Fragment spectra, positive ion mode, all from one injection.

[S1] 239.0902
m/z 239.0903 intensité 22 [precursor]
m/z 211.0963 intensité 11
m/z 208.0728 intensité 11
m/z 199.0602 intensité 8
m/z 196.0728 intensité 8
m/z 193.0860 intensité 9 [C11H13O3+]
m/z 181.0494 intensité 9 [C9H9O4+]
m/z 163.0748 intensité 26
m/z 155.0700 intensité 48 [C8H11O3+]
m/z 140.0466 intensité 100 [C7H8O3+•]
m/z 123.0441 intensité 16 [C7H7O2+]
m/z 105.0331 intensité 26
m/z 95.0491 intensité 15 [C6H7O+]
m/z 59.0492 intensité 11
Assignment: Level 3: related to the [M+H]+ ion of a known compound, COc1cc(O)c(C(C)=O)cc1OC, with +C2H2O (+42.0106 Da). (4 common, 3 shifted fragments) That gives C12H14O5 ([M+H]+). The formula is firmer than the structure. Retention time: 7.8 min.

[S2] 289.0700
m/z 271.0599 intensité 14 [C15H11O5+]
m/z 261.0753 intensité 12 [C14H13O5+]
m/z 253.0491 intensité 7 [C15H9O4+]
m/z 243.0644 intensité 12 [C14H11O4+]
m/z 225.0539 intensité 11 [C14H9O3+]
m/z 215.0697 intensité 21 [C13H11O3+]
m/z 197.0599 intensité 15 [C13H9O2+]
m/z 179.0338 intensité 19 [C9H7O4+]
m/z 163.0386 intensité 54 [C9H7O3+]
m/z 151.0388 intensité 26 [C8H7O3+]
m/z 139.0387 intensité 64 [C7H7O3+]
m/z 137.0234 intensité 9 [C7H5O3+]
m/z 136.0477 intensité 5
m/z 135.0438 intensité 100 [C8H7O2+]
m/z 133.0282 intensité 34 [C8H5O2+]
m/z 123.0438 intensité 41 [C7H7O2+]
m/z 111.0439 intensité 22 [C6H7O2+]
m/z 107.0489 intensité 12 [C7H7O+]
m/z 93.0333 intensité 6 [C6H5O+]
Assignment: C15H13O6+; most likely C15H12O6 as [M+H]+. No structure assigned. Confidence 0.98. Retention time: 7.9 min.
Candidates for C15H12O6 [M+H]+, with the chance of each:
0.06 O=C1c2cc(O)c(O)cc2OCC1c1ccc(O)c(O)c1 (in silico)
0.05 O=C1c2ccc(O)cc2OCC1c1cc(O)c(O)c(O)c1
0.03 O=C1c2cc(O)cc(O)c2OCC1c1ccc(O)c(O)c1
0.86 none of these

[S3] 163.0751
m/z 163.0750 intensité 70 [precursor]
m/z 146.0681 intensité 7
m/z 145.0647 intensité 100 [C10H9O+]
m/z 136.0476 intensité 9
m/z 135.0807 intensité 6 [C9H11O+]
m/z 135.0439 intensité 88 [C8H7O2+]
m/z 131.0490 intensité 23 [C9H7O+]
m/z 123.0438 intensité 18 [C7H7O2+]
m/z 121.0649 intensité 21 [C8H9O+]
m/z 119.0855 intensité 5 [C9H11+]
m/z 117.0701 intensité 15 [C9H9+]
m/z 108.0144 intensité 5
m/z 107.0491 intensité 31 [C7H7O+]
m/z 105.0335 intensité 63 [C7H5O+]
m/z 103.0541 intensité 8 [C8H7+]
m/z 95.0488 intensité 5 [C6H7O+]
m/z 89.0597 intensité 29
m/z 84.9594 intensité 9
m/z 57.0700 intensité 24
m/z 55.0544 intensité 8 [C4H7+]
Assignment: The ion is C10H11O2+. Confidence 1.00. Retention time: 7.9 min.

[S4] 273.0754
m/z 273.0750 intensité 6 [precursor]
m/z 255.0648 intensité 17 [C15H11O4+]
m/z 245.0806 intensité 9 [C14H13O4+]
m/z 227.0696 intensité 8 [C14H11O3+]
m/z 199.0751 intensité 6 [C13H11O2+]
m/z 163.0387 intensité 26 [C9H7O3+]
m/z 147.0437 intensité 13 [C9H7O2+]
m/z 139.0387 intensité 52 [C7H7O3+]
m/z 135.0438 intensité 100 [C8H7O2+]
m/z 123.0438 intensité 35 [C7H7O2+]
m/z 111.0439 intensité 29 [C6H7O2+]
m/z 107.0490 intensité 12 [C7H7O+]
m/z 93.0333 intensité 7 [C6H5O+]
Assignment: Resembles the [M+H]+ spectrum of Dihydrodaidzein (O=C1c2ccc(O)cc2OCC1c1ccc(O)cc1, m/z 257.0808); the precursor differs by +O. 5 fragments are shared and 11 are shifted. Likely C15H12O5, observed as [M+H]+. Suggests an extra oxygen (hydroxylated or oxidized form). The link is tentative. Retention time: 7.9 min.

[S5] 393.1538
m/z 197.0807 intensité 44 [C10H13O4+]
m/z 179.0701 intensité 65 [C10H11O3+]
m/z 151.0388 intensité 100 [C8H7O3+]
m/z 149.0228 intensité 7 [C8H5O3+]
m/z 137.0595 intensité 10 [C8H9O2+]
m/z 125.0596 intensité 84 [C7H9O2+]
m/z 110.0361 intensité 4
m/z 73.0284 intensité 21 [C3H5O2+]
Assignment: The ion is C20H25O8+. Confidence 1.00. Retention time: 7.9 min.

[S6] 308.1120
m/z 273.0757 intensité 5 [C15H13O5+]
m/z 255.0650 intensité 22 [C15H11O4+]
m/z 245.0807 intensité 20 [C14H13O4+]
m/z 227.0699 intensité 6 [C14H11O3+]
m/z 163.0388 intensité 38 [C9H7O3+]
m/z 151.0393 intensité 7 [C8H7O3+]
m/z 140.0423 intensité 5
m/z 139.0388 intensité 100 [C7H7O3+]
m/z 135.0439 intensité 89 [C8H7O2+]
m/z 123.0439 intensité 27 [C7H7O2+]
m/z 111.0439 intensité 29 [C6H7O2+]
m/z 107.0489 intensité 6 [C7H7O+]
Assignment: C15H18NO6+; most likely C15H14O6 as [M+NH4]+. No structure assigned. Confidence 0.99. Retention time: 7.8 min.
Candidates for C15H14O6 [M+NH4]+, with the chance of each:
0.12 O=C(O)C(Cc1ccc(O)c(O)c1)c1ccc(O)c(O)c1 (in silico)
0.03 3,4,2',4',alpha-Pentahydroxydihydrochalcone, O=C(c1ccc(O)cc1O)C(O)Cc1ccc(O)c(O)c1
0.03 2-(3,4-dihydroxyphenyl)-3,4-dihydro-2H-chromene-3,4,8-triol, Oc1ccc(C2Oc3c(O)cccc3C(O)C2O)cc1O
0.82 none of these

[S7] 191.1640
m/z 150.0269 intensité 5
m/z 149.9527 intensité 18
m/z 149.0228 intensité 26
m/z 125.9638 intensité 5
m/z 105.9628 intensité 44
m/z 59.0493 intensité 100 [C3H7O+]
m/z 57.0699 intensité 20 [C4H9+]
Assignment: C10H23O3+; most likely C10H22O3 as [M+H]+. No structure assigned. Confidence 0.93. Retention time: 7.9 min.
Candidates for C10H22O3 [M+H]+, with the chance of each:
0.20 1-(1-butoxypropan-2-yloxy)propan-2-ol, CCCCOCC(C)OCC(C)O
0.04 2-(2-butoxypropoxy)propan-1-ol, CCCCOC(C)COC(C)CO
0.76 none of these

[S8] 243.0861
m/z 243.0873 intensité 5 [precursor]
m/z 225.0758 intensité 25 [C11H13O5+]
m/z 198.0481 intensité 14
m/z 197.0808 intensité 7 [C10H13O4+]
m/z 197.0442 intensité 100 [C9H9O5+]
m/z 195.0660 intensité 5
m/z 171.0653 intensité 47 [C8H11O4+]
m/z 165.0549 intensité 4 [C9H9O3+]
m/z 156.0415 intensité 71 [C7H8O4+•]
m/z 155.0706 intensité 4 [C8H11O3+]
m/z 139.0390 intensité 28 [C7H7O3+]
m/z 73.0284 intensité 15 [C3H5O2+]
Assignment: C11H15O6+; most likely C11H14O6 as [M+H]+. No structure assigned. Class: Organooxygen compounds. Confidence 0.99. Retention time: 8.0 min.

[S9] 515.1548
m/z 317.1020 intensité 6 [C17H17O6+]
m/z 313.0710 intensité 5 [C17H13O6+]
m/z 299.1276 intensité 11 [C18H19O4+]
m/z 297.0729 intensité 4
m/z 295.0604 intensité 5 [C17H11O5+]
m/z 285.0753 intensité 10 [C16H13O5+]
m/z 279.0673 intensité 5
m/z 267.0663 intensité 5
m/z 209.0443 intensité 30 [C10H9O5+]
m/z 193.0854 intensité 12 [C11H13O3+]
m/z 191.0330 intensité 13 [C10H7O4+]
m/z 181.0501 intensité 5 [C9H9O4+]
m/z 179.0336 intensité 36 [C9H7O4+]
m/z 168.0728 intensité 4
m/z 167.0702 intensité 100 [C9H11O3+]
m/z 163.0391 intensité 11 [C9H7O3+]
m/z 152.0468 intensité 6
m/z 139.0390 intensité 13 [C7H7O3+]
m/z 123.0440 intensité 72 [C7H7O2+]
m/z 107.0491 intensité 20 [C7H7O+]
Assignment: C26H27O11+; most likely C26H26O11 as [M+H]+. No structure assigned. Confidence 0.96. Retention time: 7.8 min.

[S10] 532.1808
m/z 345.0969 intensité 4 [C18H17O7+]
m/z 329.1004 intensité 5 [C18H17O6+]
m/z 327.0853 intensité 6 [C18H15O6+]
m/z 317.1012 intensité 6 [C17H17O6+]
m/z 315.0852 intensité 5 [C17H15O6+]
m/z 313.0691 intensité 6 [C17H13O6+]
m/z 297.0751 intensité 6 [C17H13O5+]
m/z 295.0594 intensité 10 [C17H11O5+]
m/z 285.0753 intensité 8 [C16H13O5+]
m/z 279.0641 intensité 4 [C17H11O4+]
m/z 275.0906 intensité 5 [C15H15O5+]
m/z 209.0440 intensité 32 [C10H9O5+]
m/z 193.0858 intensité 7 [C11H13O3+]
m/z 191.0334 intensité 8 [C10H7O4+]
m/z 179.0335 intensité 27 [C9H7O4+]
m/z 168.0729 intensité 4
m/z 167.0699 intensité 100 [C9H11O3+]
m/z 163.0387 intensité 7 [C9H7O3+]
m/z 139.0387 intensité 12 [C7H7O3+]
m/z 123.0438 intensité 55 [C7H7O2+]
Assignment: C26H30NO11+; most likely C26H26O11 as [M+NH4]+. No structure assigned. Confidence 0.99. Retention time: 8.0 min.

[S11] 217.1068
m/z 217.1063 intensité 70 [precursor]
m/z 199.0958 intensité 7 [C10H15O4+]
m/z 173.0807 intensité 84 [C8H13O4+]
m/z 155.0700 intensité 100 [C8H11O3+]
m/z 140.0464 intensité 7
m/z 111.0439 intensité 49 [C6H7O2+]
m/z 101.0595 intensité 14 [C5H9O2+]
m/z 83.0490 intensité 26 [C5H7O+]
m/z 69.0698 intensité 7 [C5H9+]
Assignment: The ion is C10H17O5+. Confidence 0.99. Retention time: 8.0 min.

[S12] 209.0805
m/z 209.0809 intensité 40 [precursor]
m/z 194.0204 intensité 8
m/z 191.0706 intensité 11 [C11H11O3+]
m/z 182.0452 intensité 11
m/z 181.0860 intensité 16 [C10H13O3+]
m/z 181.0497 intensité 13 [C9H9O4+]
m/z 179.0340 intensité 56 [C9H7O4+]
m/z 177.0544 intensité 75 [C10H9O3+]
m/z 176.9339 intensité 7
m/z 169.0494 intensité 36 [C8H9O4+]
m/z 163.0753 intensité 7 [C10H11O2+]
m/z 163.0390 intensité 9 [C9H7O3+]
m/z 153.0542 intensité 14 [C8H9O3+]
m/z 149.0593 intensité 100 [C9H9O2+]
m/z 149.0235 intensité 9 [C8H5O3+]
m/z 145.0282 intensité 14 [C9H5O2+]
m/z 131.0489 intensité 8 [C9H7O+]
m/z 125.9861 intensité 17
m/z 125.0594 intensité 55 [C7H9O2+]
m/z 121.0646 intensité 83 [C8H9O+]
m/z 110.0357 intensité 7
m/z 107.0849 intensité 9 [C8H11+]
m/z 107.0495 intensité 8 [C7H7O+]
m/z 106.0413 intensité 34 [C7H6O+•]
m/z 105.1404 intensité 6
m/z 103.0538 intensité 16 [C8H7+]
m/z 103.0470 intensité 7
m/z 93.0698 intensité 38 [C7H9+]
m/z 93.0332 intensité 15 [C6H5O+]
m/z 91.0540 intensité 15 [C7H7+]
m/z 84.9594 intensité 92
m/z 73.0647 intensité 7 [C4H9O+]
m/z 65.0386 intensité 9 [C5H5+]
m/z 59.0492 intensité 33 [C3H7O+]
m/z 55.0180 intensité 10 [C3H3O+]
Assignment: The ion is C11H13O4+. Confidence 1.00. Retention time: 7.9 min.
Candidates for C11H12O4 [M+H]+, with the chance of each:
0.19 Sinapaldehyde, COc1cc(C=CC=O)cc(OC)c1O
0.06 Methyl ferulate, COC(=O)C=Cc1ccc(O)c(OC)c1
0.75 none of these

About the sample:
The study covers: Bacteria, Fungi
Mass spectrometer: Q Exactive Plus
Sample metadata: extract: 50% methanol soak; material: wood shavings extract; method: reverse phase LC-MS/MS, Q Exactive Plus
Title: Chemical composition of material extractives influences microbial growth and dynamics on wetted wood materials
Keywords: metabolomics, built environment, wood
Accession: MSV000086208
